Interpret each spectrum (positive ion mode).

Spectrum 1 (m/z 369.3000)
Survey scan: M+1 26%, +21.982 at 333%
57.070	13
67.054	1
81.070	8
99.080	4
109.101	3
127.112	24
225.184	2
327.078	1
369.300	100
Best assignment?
Composition C22H41O4+; not identified further. Class: Fatty Acyls. Confidence 1.00. RT 981 s. Collision energy 23.
Peaks: 57.070: C4H9+ | 67.054: C5H7+ | 81.070: C6H9+ | 99.080: C6H11O+ | 109.101: C8H13+ | 127.112: C8H15O+ | 225.184: C14H25O2+ | 369.300: precursor

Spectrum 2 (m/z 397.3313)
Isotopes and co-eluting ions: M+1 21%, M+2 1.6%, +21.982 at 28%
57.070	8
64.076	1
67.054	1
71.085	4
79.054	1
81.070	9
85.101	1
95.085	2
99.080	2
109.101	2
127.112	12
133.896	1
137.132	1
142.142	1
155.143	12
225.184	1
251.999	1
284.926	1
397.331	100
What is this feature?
Composition C24H45O4+; not identified further. Class: Fatty Acyls. Confidence 0.99. RT 982 s. Collision energy 23.
Peaks: 57.070: C4H9+ | 67.054: C5H7+ | 71.085: C5H11+ | 79.054: C6H7+ | 81.070: C6H9+ | 85.101: C6H13+ | 95.085: C7H11+ | 99.080: C6H11O+ | 109.101: C8H13+ | 127.112: C8H15O+ | 137.132: C10H17+ | 155.143: C10H19O+ | 225.184: C14H25O2+ | 397.331: precursor

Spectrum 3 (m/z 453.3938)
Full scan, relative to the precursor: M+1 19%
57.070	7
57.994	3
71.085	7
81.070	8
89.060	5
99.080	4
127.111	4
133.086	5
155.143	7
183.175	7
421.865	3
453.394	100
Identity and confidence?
Composition C28H53O4+; not identified further. Confidence 0.99. RT 983 s. Collision energy 23.
Peaks: 57.070: C4H9+ | 71.085: C5H11+ | 81.070: C6H9+ | 99.080: C6H11O+ | 127.111: C8H15O+ | 155.143: C10H19O+ | 183.175: C12H23O+ | 453.394: precursor

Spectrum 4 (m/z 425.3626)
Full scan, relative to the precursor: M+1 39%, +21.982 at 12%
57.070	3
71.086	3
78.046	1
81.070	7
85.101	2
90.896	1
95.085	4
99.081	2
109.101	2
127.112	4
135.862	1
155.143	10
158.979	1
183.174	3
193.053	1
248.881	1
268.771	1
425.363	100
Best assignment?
Composition C26H49O4+; not identified further. Possibly formed in the source. Confidence 1.00. RT 984 s. Collision energy 23.
Peaks: 57.070: C4H9+ | 71.086: C5H11+ | 78.046: C6H6+• | 81.070: C6H9+ | 85.101: C6H13+ | 95.085: C7H11+ | 99.081: C6H11O+ | 109.101: C8H13+ | 127.112: C8H15O+ | 155.143: C10H19O+ | 183.174: C12H23O+ | 425.363: precursor

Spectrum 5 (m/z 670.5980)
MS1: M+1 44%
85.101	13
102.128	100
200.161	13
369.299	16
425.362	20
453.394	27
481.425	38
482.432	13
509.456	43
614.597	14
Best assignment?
Composition C40H80NO6+; not identified further. Class: Glycerolipids. Confidence 0.99. RT 985 s. Collision energy 23.
Peaks: 85.101: C6H13+ | 369.299: C22H41O4+ | 425.362: C26H49O4+ | 453.394: C28H53O4+ | 481.425: C30H57O4+ | 509.456: C32H61O4+

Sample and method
Species: Homo sapiens
Acquired on: Thermo Orbitrap Exploris 240
Preparation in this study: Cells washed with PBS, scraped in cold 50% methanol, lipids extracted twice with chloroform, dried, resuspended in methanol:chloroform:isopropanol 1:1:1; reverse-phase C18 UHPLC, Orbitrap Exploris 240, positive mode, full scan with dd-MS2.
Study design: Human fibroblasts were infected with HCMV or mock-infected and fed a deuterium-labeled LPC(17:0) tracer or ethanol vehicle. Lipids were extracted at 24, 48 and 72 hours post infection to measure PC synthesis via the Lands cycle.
Treatment: mock infection
Strain: HFF-hTERT fibroblasts
Material: cultured fibroblast cells
Time: 24 hours post infection
Project: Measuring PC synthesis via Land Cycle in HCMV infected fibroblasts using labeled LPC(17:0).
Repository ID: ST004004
